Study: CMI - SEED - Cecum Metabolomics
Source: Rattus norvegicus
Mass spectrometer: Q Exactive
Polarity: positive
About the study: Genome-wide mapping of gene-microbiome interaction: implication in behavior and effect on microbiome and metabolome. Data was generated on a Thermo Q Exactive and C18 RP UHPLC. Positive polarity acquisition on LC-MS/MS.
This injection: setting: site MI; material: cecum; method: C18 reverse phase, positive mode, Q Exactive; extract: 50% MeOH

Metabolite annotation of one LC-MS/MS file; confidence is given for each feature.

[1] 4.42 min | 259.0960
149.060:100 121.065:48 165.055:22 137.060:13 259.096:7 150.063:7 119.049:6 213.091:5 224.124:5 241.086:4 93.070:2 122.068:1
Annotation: [M+H]+ of C15H14O4: O-Desmethylangolensin, CC(C(=O)c1ccc(O)cc1O)c1ccc(O)cc1. Class: Stilbenes. Confidence 0.97.
Assigned peaks: 119.049: C8H7O+; 121.065: C8H9O+ (*C(C)c1ccc(O)cc1); 137.060: C8H9O2+; 149.060: C9H9O2+ (*C(=O)C(C)c1ccc(O)cc1); 165.055: C9H9O3+ (*C(C)C(=O)c1ccc(O)cc1O); 213.091: C14H13O2+ loss of CH2O2; 241.086: C15H13O3+ loss of H2O; 259.096: precursor
Chance of each structure for C15H14O4 [M+H]+: 97% O-Desmethylangolensin, CC(C(=O)c1ccc(O)cc1O)c1ccc(O)cc1; 3% something else

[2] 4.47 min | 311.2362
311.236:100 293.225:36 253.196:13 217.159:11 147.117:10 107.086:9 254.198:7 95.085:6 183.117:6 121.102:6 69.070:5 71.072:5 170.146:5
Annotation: Composition C22H31O+; not identified further. Class: Steroids and steroid derivatives. Confidence 0.90.
Assigned peaks: 69.070: C5H9+; 95.085: C7H11+; 107.086: C8H11+; 121.102: C9H13+; 147.117: C11H15+; 183.117: C14H15+; 217.159: C15H21O+ loss of C7H10; 253.196: C19H25+ loss of C3H6O; 293.225: C22H29+ loss of H2O; 311.236: precursor

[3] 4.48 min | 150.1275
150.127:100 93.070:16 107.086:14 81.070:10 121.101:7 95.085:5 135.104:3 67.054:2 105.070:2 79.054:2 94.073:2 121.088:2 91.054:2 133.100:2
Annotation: Composition C10H16N+; not identified further. Confidence 1.00.
Assigned peaks: 67.054: C5H7+ loss of C5H9N; 79.054: C6H7+ loss of C4H9N; 81.070: C6H9+ loss of C4H7N; 91.054: C7H7+ loss of C3H9N; 93.070: C7H9+ loss of C3H7N; 95.085: C7H11+ loss of C3H5N; 105.070: C8H9+ loss of C2H7N; 107.086: C8H11+ loss of C2H5N; 121.088: C8H11N+•; 121.101: C9H13+ loss of CH3N; 133.100: C10H13+ loss of NH3; 135.104: C9H13N+•; 150.127: precursor

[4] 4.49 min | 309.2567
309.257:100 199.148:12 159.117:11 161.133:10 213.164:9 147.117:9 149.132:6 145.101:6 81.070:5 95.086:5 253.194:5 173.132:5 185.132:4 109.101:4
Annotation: Composition C23H33+; not identified further. Another ion of the same compound would help confirm this. Confidence 0.93.
Assigned peaks: 81.070: C6H9+; 95.086: C7H11+; 109.101: C8H13+; 145.101: C11H13+; 147.117: C11H15+; 149.132: C11H17+; 159.117: C12H15+; 161.133: C12H17+; 173.132: C13H17+; 185.132: C14H17+; 199.148: C15H19+; 213.164: C16H21+ loss of C7H12; 253.194: C19H25+ loss of C4H8; 309.257: precursor

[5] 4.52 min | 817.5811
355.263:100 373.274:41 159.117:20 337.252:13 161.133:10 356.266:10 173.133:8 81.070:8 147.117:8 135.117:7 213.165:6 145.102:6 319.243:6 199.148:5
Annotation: Composition C48H81O10+; not identified further. Class: Steroids and steroid derivatives. Confidence 1.00.
Assigned peaks: 81.070: C6H9+; 135.117: C10H15+; 145.102: C11H13+; 147.117: C11H15+; 159.117: C12H15+; 161.133: C12H17+; 173.133: C13H17+; 199.148: C15H19+; 213.165: C16H21+; 319.243: C24H31+; 337.252: C24H33O+; 355.263: C24H35O2+; 373.274: C24H37O3+
Chance of each structure for C24H40O5 [2M+H]+: 30% Muricholic acid, CC(CCC(=O)O)C1CCC2C3C(O)C(O)C4CC(O)CCC4(C)C3CCC12C; 70% something else

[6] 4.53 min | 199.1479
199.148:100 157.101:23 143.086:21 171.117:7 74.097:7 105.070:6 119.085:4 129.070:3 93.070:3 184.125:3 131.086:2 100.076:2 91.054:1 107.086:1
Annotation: Composition C15H19+; not identified further. May be an in-source fragment. Confidence 1.00.
Assigned peaks: 91.054: C7H7+; 93.070: C7H9+; 105.070: C8H9+ loss of C7H10; 107.086: C8H11+ loss of C7H8; 119.085: C9H11+ loss of C6H8; 129.070: C10H9+ loss of C5H10; 131.086: C10H11+ loss of C5H8; 143.086: C11H11+ loss of C4H8; 157.101: C12H13+ loss of C3H6; 171.117: C13H15+ loss of C2H4; 184.125: C14H16+•; 199.148: precursor

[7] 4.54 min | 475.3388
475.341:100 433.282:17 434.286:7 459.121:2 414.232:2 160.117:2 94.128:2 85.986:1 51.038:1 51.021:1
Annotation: Unknown.

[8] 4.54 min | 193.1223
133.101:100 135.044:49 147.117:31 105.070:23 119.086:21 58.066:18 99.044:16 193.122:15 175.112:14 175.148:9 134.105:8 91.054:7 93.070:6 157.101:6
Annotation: Composition C12H17O2+; not identified further. Confidence 1.00.
Assigned peaks: 91.054: C7H7+; 93.070: C7H9+; 99.044: C5H7O2+ loss of C7H10; 105.070: C8H9+ loss of C4H8O2; 119.086: C9H11+ loss of C3H6O2; 133.101: C10H13+ loss of C2H4O2; 135.044: C8H7O2+ loss of C4H10; 147.117: C11H15+ loss of CH2O2; 157.101: C12H13+ loss of 2 H2O; 175.112: C12H15O+ loss of H2O; 193.122: precursor

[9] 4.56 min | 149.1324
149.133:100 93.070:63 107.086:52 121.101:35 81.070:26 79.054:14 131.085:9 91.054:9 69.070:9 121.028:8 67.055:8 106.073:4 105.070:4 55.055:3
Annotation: Composition C11H17+; not identified further. Confidence 1.00.
Assigned peaks: 55.055: C4H7+ loss of C7H10; 67.055: C5H7+ loss of C6H10; 69.070: C5H9+ loss of C6H8; 79.054: C6H7+ loss of C5H10; 81.070: C6H9+ loss of C5H8; 91.054: C7H7+ loss of C4H10; 93.070: C7H9+ loss of C4H8; 105.070: C8H9+ loss of C3H8; 107.086: C8H11+ loss of C3H6; 121.101: C9H13+ loss of C2H4; 149.133: precursor

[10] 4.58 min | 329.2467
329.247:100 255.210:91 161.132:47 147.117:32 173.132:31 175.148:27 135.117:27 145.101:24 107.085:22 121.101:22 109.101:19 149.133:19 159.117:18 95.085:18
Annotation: Composition C22H33O2+; not identified further. Class: Steroids and steroid derivatives. Confidence 1.00.
Assigned peaks: 95.085: C7H11+; 107.085: C8H11+; 109.101: C8H13+; 121.101: C9H13+; 135.117: C10H15+; 145.101: C11H13+; 147.117: C11H15+; 149.133: C11H17+; 159.117: C12H15+; 161.132: C12H17+; 173.132: C13H17+; 175.148: C13H19+; 255.210: C19H27+ loss of C3H6O2; 329.247: precursor

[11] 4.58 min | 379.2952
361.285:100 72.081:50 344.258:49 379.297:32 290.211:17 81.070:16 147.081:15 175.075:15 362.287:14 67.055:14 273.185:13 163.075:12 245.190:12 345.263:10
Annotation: Ion C22H39N2O3+, likely [M+H]+ of C22H38N2O3; structure open. Confidence 0.89.
Assigned peaks: 67.055: C5H7+; 72.081: C4H10N+; 81.070: C6H9+; 147.081: C10H11O+; 163.075: C10H11O2+; 175.075: C11H11O2+; 245.190: C17H25O+; 290.211: C18H28NO2+ loss of C4H11NO; 344.258: C22H34NO2+ loss of H2O + NH3; 361.285: C22H37N2O2+ loss of H2O; 379.297: precursor

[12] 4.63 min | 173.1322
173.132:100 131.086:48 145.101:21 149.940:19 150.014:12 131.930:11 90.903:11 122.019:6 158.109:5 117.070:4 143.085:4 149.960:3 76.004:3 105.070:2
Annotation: Composition C13H17+; not identified further. Confidence 0.99.
Assigned peaks: 105.070: C8H9+ loss of C5H8; 117.070: C9H9+ loss of C4H8; 131.086: C10H11+ loss of C3H6; 143.085: C11H11+ loss of C2H6; 145.101: C11H13+ loss of C2H4; 158.109: C12H14+•; 173.132: precursor
Chance of each structure for C13H18O [M+H-H2O]+: 10% 4,6,7-trimethyl-1,2,3,4-tetrahydronaphthalen-1-ol, Cc1cc2c(cc1C)C(O)CCC2C; 4% 2,2,4,7-tetramethyl-1,3-dihydroinden-1-ol, Cc1ccc(C)c2c1CC(C)(C)C2O; 86% something else

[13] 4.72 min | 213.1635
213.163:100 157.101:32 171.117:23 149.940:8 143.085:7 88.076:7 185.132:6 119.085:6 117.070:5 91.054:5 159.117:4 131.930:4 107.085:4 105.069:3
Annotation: Composition C16H21+; not identified further. Confidence 0.99.
Assigned peaks: 91.054: C7H7+; 105.069: C8H9+; 107.085: C8H11+; 117.070: C9H9+ loss of C7H12; 119.085: C9H11+ loss of C7H10; 143.085: C11H11+ loss of C5H10; 157.101: C12H13+ loss of C4H8; 159.117: C12H15+ loss of C4H6; 171.117: C13H15+ loss of C3H6; 185.132: C14H17+ loss of C2H4; 213.163: precursor
Chance of each structure for C16H22O [M+H-H2O]+: 8% 1,1,4a-trimethyl-3,4,9,9a-tetrahydro-2H-fluoren-9-ol, CC1(C)CCCC2(C)c3ccccc3C(O)C12; 6% 1,4a-dimethyl-2,3,4,9,10,10a-hexahydrophenanthren-1-ol, CC1(O)CCCC2(C)c3ccccc3CCC12; 5% 2,4a-dimethyl-1,3,4,9,10,10a-hexahydrophenanthren-2-ol, CC1(O)CCC2(C)c3ccccc3CCC2C1; 81% something else

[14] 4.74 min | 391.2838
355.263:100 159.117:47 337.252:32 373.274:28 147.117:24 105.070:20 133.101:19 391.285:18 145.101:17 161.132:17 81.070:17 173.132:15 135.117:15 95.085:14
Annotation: Ion C24H39O4+, likely [M+H]+ of C24H38O4; structure open. Class: Steroids and steroid derivatives. Confidence 0.81.
Assigned peaks: 81.070: C6H9+; 95.085: C7H11+; 105.070: C8H9+; 133.101: C10H13+; 135.117: C10H15+; 145.101: C11H13+; 147.117: C11H15+; 159.117: C12H15+; 161.132: C12H17+; 173.132: C13H17+; 337.252: C24H33O+ loss of 3 H2O; 355.263: C24H35O2+ loss of 2 H2O; 373.274: C24H37O3+ loss of H2O; 391.285: precursor
Chance of each structure for C24H38O4 [M+H]+: 9% CC(CCC(=O)O)C1CCC2C3CC(=O)C4CC(O)CCC4(C)C3CCC12C; 5% 3beta,7beta-Dihydroxychol-5-en-24-oic Acid, CC(CCC(=O)O)C1CCC2C3C(O)C=C4CC(O)CCC4(C)C3CCC12C; 86% something else

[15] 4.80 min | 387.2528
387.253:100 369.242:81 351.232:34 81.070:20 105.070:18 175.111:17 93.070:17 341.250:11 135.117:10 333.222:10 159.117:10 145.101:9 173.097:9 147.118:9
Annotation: Composition C24H35O4+; not identified further. Class: Steroids and steroid derivatives. Confidence 1.00.
Assigned peaks: 81.070: C6H9+; 93.070: C7H9+; 105.070: C8H9+; 135.117: C10H15+; 145.101: C11H13+; 147.118: C11H15+; 159.117: C12H15+; 173.097: C12H13O+; 175.111: C12H15O+; 333.222: C24H29O+ loss of 3 H2O; 351.232: C24H31O2+ loss of 2 H2O; 369.242: C24H33O3+ loss of H2O; 387.253: precursor
Chance of each structure: 13% CC(C=CC(=O)O)C1CCC2C3C(=O)C=C4CC(O)CCC4(C)C3CCC12C as [M+H]+ (in silico); 10% 6,7-diketolithocholic acid, CC(CCC(=O)O)C1CCC2C3C(=O)C(=O)C4CC(O)CCC4(C)C3CCC12C as [M+H-H2O]+; 5% CC12CCC(O)CC1=CC(=O)C1C2CCC2(C)C1CC(=O)C2C1CCCCO1 as [M+H]+; 5% 2beta,3beta-Dihydroxy-6-oxo-5alpha-chol-7-en-24-oic acid, CC(CCC(=O)O)C1CCC2C3=CC(=O)C4CC(O)C(O)CC4(C)C3CCC21C as [M+H-H2O]+; 67% something else

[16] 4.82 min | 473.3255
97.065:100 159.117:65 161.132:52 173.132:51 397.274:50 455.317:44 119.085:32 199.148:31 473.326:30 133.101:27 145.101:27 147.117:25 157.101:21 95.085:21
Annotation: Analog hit: Asiatic Acid | CC1CCC2(C(=O)O)CCC3(C)C(=CCC4C5(C)CC(O)C(O)C(C)(CO)C5CCC43C)C2C1C | [M+H-H2O]+ | delta +1.9793 | +O -CH2. That gives C29H45O5+. The formula is firmer than the structure.
Assigned peaks: 95.085: C7H11+; 97.065: C6H9O+; 119.085: C9H11+; 133.101: C10H13+; 145.101: C11H13+; 147.117: C11H15+; 157.101: C12H13+; 159.117: C12H15+; 161.132: C12H17+; 173.132: C13H17+; 199.148: C15H19+; 455.317: C29H43O4+ loss of H2O; 473.326: precursor

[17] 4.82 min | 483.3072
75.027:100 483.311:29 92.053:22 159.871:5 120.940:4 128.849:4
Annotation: Unknown.

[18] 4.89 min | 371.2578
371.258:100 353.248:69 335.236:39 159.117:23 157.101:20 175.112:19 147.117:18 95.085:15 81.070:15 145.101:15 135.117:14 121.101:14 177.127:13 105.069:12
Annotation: Composition C24H35O3+; not identified further. Class: Steroids and steroid derivatives. Confidence 1.00.
Assigned peaks: 81.070: C6H9+; 95.085: C7H11+; 105.069: C8H9+; 121.101: C9H13+; 135.117: C10H15+; 145.101: C11H13+; 147.117: C11H15+; 157.101: C12H13+; 159.117: C12H15+; 175.112: C12H15O+; 177.127: C12H17O+; 335.236: C24H31O+ loss of 2 H2O; 353.248: C24H33O2+ loss of H2O; 371.258: precursor

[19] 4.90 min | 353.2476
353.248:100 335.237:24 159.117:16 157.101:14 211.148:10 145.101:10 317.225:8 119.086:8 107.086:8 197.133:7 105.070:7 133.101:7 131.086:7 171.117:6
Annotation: Composition C24H33O2+; not identified further. Class: Steroids and steroid derivatives. Confidence 0.99.
Assigned peaks: 105.070: C8H9+; 107.086: C8H11+; 119.086: C9H11+; 131.086: C10H11+; 133.101: C10H13+; 145.101: C11H13+; 157.101: C12H13+; 159.117: C12H15+; 171.117: C13H15+; 197.133: C15H17+; 211.148: C16H19+; 317.225: C24H29+ loss of 2 H2O; 335.237: C24H31O+ loss of H2O; 353.248: precursor

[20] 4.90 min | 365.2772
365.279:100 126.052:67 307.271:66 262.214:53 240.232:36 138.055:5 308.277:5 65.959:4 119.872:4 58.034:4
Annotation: [M+Na]+ of C19H38N2O3: Lauramidopropyl betaine, CCCCCCCCCCCC(=O)NCCC[N+](C)(C)CC(=O)[O-], or an isomer much like it. Class: Carboxylic acids and derivatives. Confidence 0.94.
Assigned peaks: 126.052: C4H9NNaO2+; 138.055: C7H8NO2+; 240.232: C15H30NO+; 262.214: C15H29NNaO+; 307.271: C17H36N2NaO+ loss of C2H2O2; 365.279: precursor
Chance of each structure for C19H38N2O3 [M+Na]+: 94% Lauramidopropyl betaine, CCCCCCCCCCCC(=O)NCCC[N+](C)(C)CC(=O)[O-]; 6% something else

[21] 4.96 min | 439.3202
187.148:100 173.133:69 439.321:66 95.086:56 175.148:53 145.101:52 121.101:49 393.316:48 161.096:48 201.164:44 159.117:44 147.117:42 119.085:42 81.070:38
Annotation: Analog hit: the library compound | CC(=CCCC(C)C1CCC2(C)C3=CCC4C(C)(C)C(=O)CCC4(C)C3CCC12C)C(=O)O | [M+H]+ | delta -16.0313 | -CH4. That gives C29H42O3 ([M+H]+). The formula is firmer than the structure.
Assigned peaks: 81.070: C6H9+; 95.086: C7H11+; 119.085: C9H11+; 121.101: C9H13+; 145.101: C11H13+; 147.117: C11H15+; 159.117: C12H15+; 161.096: C11H13O+; 173.133: C13H17+; 175.148: C13H19+; 187.148: C14H19+; 201.164: C15H21+; 439.321: precursor

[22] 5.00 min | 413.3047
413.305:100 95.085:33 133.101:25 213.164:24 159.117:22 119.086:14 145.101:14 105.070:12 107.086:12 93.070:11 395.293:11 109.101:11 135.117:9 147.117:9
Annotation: Composition C27H41O3+; not identified further. Class: Steroids and steroid derivatives. Confidence 1.00.
Assigned peaks: 93.070: C7H9+; 95.085: C7H11+; 105.070: C8H9+; 107.086: C8H11+; 109.101: C8H13+; 119.086: C9H11+; 133.101: C10H13+; 135.117: C10H15+; 145.101: C11H13+; 147.117: C11H15+; 159.117: C12H15+; 213.164: C16H21+; 395.293: C27H39O2+ loss of H2O; 413.305: precursor
Chance of each structure for C27H44O5 [M+H-2H2O]+: 12% CC(=CCCC(C)C1CCC2C3C(O)CC4CC(O)CCC4(C)C3CC(O)C12C)C(=O)O; 88% something else

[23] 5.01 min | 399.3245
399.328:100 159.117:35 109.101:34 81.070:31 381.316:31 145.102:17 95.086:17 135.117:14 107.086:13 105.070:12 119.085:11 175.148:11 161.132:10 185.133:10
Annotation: Formula only (level 4): ion C27H43O2+; adduct uncertain.
Assigned peaks: 81.070: C6H9+; 95.086: C7H11+; 105.070: C8H9+; 107.086: C8H11+; 109.101: C8H13+; 119.085: C9H11+; 135.117: C10H15+; 145.102: C11H13+; 159.117: C12H15+; 161.132: C12H17+; 175.148: C13H19+; 381.316: C27H41O+ loss of H2O; 399.328: precursor

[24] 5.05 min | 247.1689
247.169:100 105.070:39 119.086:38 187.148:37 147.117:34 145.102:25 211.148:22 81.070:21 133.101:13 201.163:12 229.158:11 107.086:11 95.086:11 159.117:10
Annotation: Composition C16H23O2+; not identified further. Confidence 1.00.
Assigned peaks: 81.070: C6H9+; 95.086: C7H11+; 105.070: C8H9+; 107.086: C8H11+; 119.086: C9H11+; 133.101: C10H13+; 145.102: C11H13+; 147.117: C11H15+; 159.117: C12H15+ loss of C4H8O2; 187.148: C14H19+ loss of C2H4O2; 201.163: C15H21+ loss of CH2O2; 211.148: C16H19+ loss of 2 H2O; 229.158: C16H21O+ loss of H2O; 247.169: precursor

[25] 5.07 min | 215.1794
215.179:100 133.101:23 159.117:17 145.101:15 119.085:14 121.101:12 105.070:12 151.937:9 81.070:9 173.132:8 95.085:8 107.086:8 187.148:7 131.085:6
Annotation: Composition C16H23+; not identified further. Confidence 1.00.
Assigned peaks: 81.070: C6H9+; 95.085: C7H11+; 105.070: C8H9+; 107.086: C8H11+; 119.085: C9H11+ loss of C7H12; 121.101: C9H13+ loss of C7H10; 131.085: C10H11+ loss of C6H12; 133.101: C10H13+ loss of C6H10; 145.101: C11H13+ loss of C5H10; 159.117: C12H15+ loss of C4H8; 173.132: C13H17+ loss of C3H6; 187.148: C14H19+ loss of C2H4; 215.179: precursor

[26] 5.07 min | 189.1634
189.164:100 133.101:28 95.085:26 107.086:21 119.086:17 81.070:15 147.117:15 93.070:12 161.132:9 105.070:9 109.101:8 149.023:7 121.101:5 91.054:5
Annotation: Composition C14H21+; not identified further. Confidence 1.00.
Assigned peaks: 81.070: C6H9+; 91.054: C7H7+ loss of C7H14; 93.070: C7H9+ loss of C7H12; 95.085: C7H11+ loss of C7H10; 105.070: C8H9+ loss of C6H12; 107.086: C8H11+ loss of C6H10; 109.101: C8H13+ loss of C6H8; 119.086: C9H11+ loss of C5H10; 121.101: C9H13+ loss of C5H8; 133.101: C10H13+ loss of C4H8; 147.117: C11H15+ loss of C3H6; 161.132: C12H17+ loss of C2H4; 189.164: precursor

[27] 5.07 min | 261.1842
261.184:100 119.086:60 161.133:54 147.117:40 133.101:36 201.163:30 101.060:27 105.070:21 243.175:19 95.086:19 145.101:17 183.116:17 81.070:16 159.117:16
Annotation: Composition C17H25O2+; not identified further. Confidence 1.00.
Assigned peaks: 81.070: C6H9+; 95.086: C7H11+; 101.060: C5H9O2+; 105.070: C8H9+; 119.086: C9H11+; 133.101: C10H13+; 145.101: C11H13+; 147.117: C11H15+; 159.117: C12H15+; 161.133: C12H17+; 183.116: C14H15+ loss of C3H10O2; 201.163: C15H21+ loss of C2H4O2; 243.175: C17H23O+ loss of H2O; 261.184: precursor

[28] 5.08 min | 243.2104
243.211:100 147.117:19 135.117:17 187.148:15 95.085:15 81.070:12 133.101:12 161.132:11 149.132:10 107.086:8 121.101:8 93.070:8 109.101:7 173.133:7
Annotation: Composition C18H27+; not identified further. Confidence 1.00.
Assigned peaks: 81.070: C6H9+; 93.070: C7H9+; 95.085: C7H11+; 107.086: C8H11+; 109.101: C8H13+; 121.101: C9H13+; 133.101: C10H13+; 135.117: C10H15+; 147.117: C11H15+ loss of C7H12; 149.132: C11H17+ loss of C7H10; 161.132: C12H17+ loss of C6H10; 173.133: C13H17+ loss of C5H10; 187.148: C14H19+ loss of C4H8; 243.211: precursor

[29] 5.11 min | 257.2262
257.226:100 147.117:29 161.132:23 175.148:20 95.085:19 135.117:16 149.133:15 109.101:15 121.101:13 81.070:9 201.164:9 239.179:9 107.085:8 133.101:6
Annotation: Composition C19H29+; not identified further. Class: Steroids and steroid derivatives. Confidence 1.00.
Assigned peaks: 81.070: C6H9+; 95.085: C7H11+; 107.085: C8H11+; 109.101: C8H13+; 121.101: C9H13+; 133.101: C10H13+; 135.117: C10H15+; 147.117: C11H15+; 149.133: C11H17+; 161.132: C12H17+ loss of C7H12; 175.148: C13H19+ loss of C6H10; 201.164: C15H21+ loss of C4H8; 257.226: precursor
Chance of each structure: 17% Androstane-3,17-diol, CC12CCC3C(CCC4CC(O)CCC43C)C1CCC2O as [M+H-2H2O]+; 9% CC12CCCC1C1CC=C3CC(O)CCC3(C)C1CC2 as [M+H-H2O]+; 9% CC12CCCC=C1CCC1C2CCC2(C)C(O)CCC12 as [M+H-H2O]+; 65% something else

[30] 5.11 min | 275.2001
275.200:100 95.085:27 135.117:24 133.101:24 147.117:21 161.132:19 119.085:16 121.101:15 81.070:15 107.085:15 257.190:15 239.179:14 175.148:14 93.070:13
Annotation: Composition C18H27O2+; not identified further. Confidence 1.00.
Assigned peaks: 81.070: C6H9+; 93.070: C7H9+; 95.085: C7H11+; 107.085: C8H11+; 119.085: C9H11+; 121.101: C9H13+; 133.101: C10H13+; 135.117: C10H15+; 147.117: C11H15+; 161.132: C12H17+; 175.148: C13H19+; 239.179: C18H23+ loss of 2 H2O; 257.190: C18H25O+ loss of H2O; 275.200: precursor

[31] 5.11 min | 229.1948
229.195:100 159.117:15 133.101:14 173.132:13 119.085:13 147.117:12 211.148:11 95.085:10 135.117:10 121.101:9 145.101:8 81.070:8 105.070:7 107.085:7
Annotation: Composition C17H25+; not identified further. Confidence 0.99.
Assigned peaks: 81.070: C6H9+; 95.085: C7H11+; 105.070: C8H9+; 107.085: C8H11+; 119.085: C9H11+; 121.101: C9H13+; 133.101: C10H13+ loss of C7H12; 135.117: C10H15+ loss of C7H10; 145.101: C11H13+ loss of C6H12; 147.117: C11H15+ loss of C6H10; 159.117: C12H15+ loss of C5H10; 173.132: C13H17+ loss of C4H8; 229.195: precursor

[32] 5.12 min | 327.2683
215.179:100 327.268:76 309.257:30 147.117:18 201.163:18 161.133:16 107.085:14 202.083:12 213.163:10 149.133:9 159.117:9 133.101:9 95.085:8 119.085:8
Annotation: Composition C23H35O+; not identified further. Class: Steroids and steroid derivatives. Confidence 1.00.
Assigned peaks: 95.085: C7H11+; 107.085: C8H11+; 119.085: C9H11+; 133.101: C10H13+; 147.117: C11H15+; 149.133: C11H17+; 159.117: C12H15+; 161.133: C12H17+; 201.163: C15H21+; 213.163: C16H21+; 215.179: C16H23+; 309.257: C23H33+ loss of H2O; 327.268: precursor

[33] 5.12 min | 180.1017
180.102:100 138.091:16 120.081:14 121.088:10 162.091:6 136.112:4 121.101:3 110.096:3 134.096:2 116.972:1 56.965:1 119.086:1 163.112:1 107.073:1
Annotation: Composition C10H14NO2+; not identified further. Confidence 0.99.
Assigned peaks: 110.096: C7H12N+ loss of C3H2O2; 119.086: C9H11+ loss of CH3NO2; 120.081: C8H10N+ loss of C2H4O2; 121.088: C8H11N+•; 121.101: C9H13+ loss of CHNO2; 134.096: C9H12N+ loss of CH2O2; 136.112: C9H14N+ loss of CO2; 138.091: C8H12NO+ loss of C2H2O; 162.091: C10H12NO+ loss of H2O; 180.102: precursor
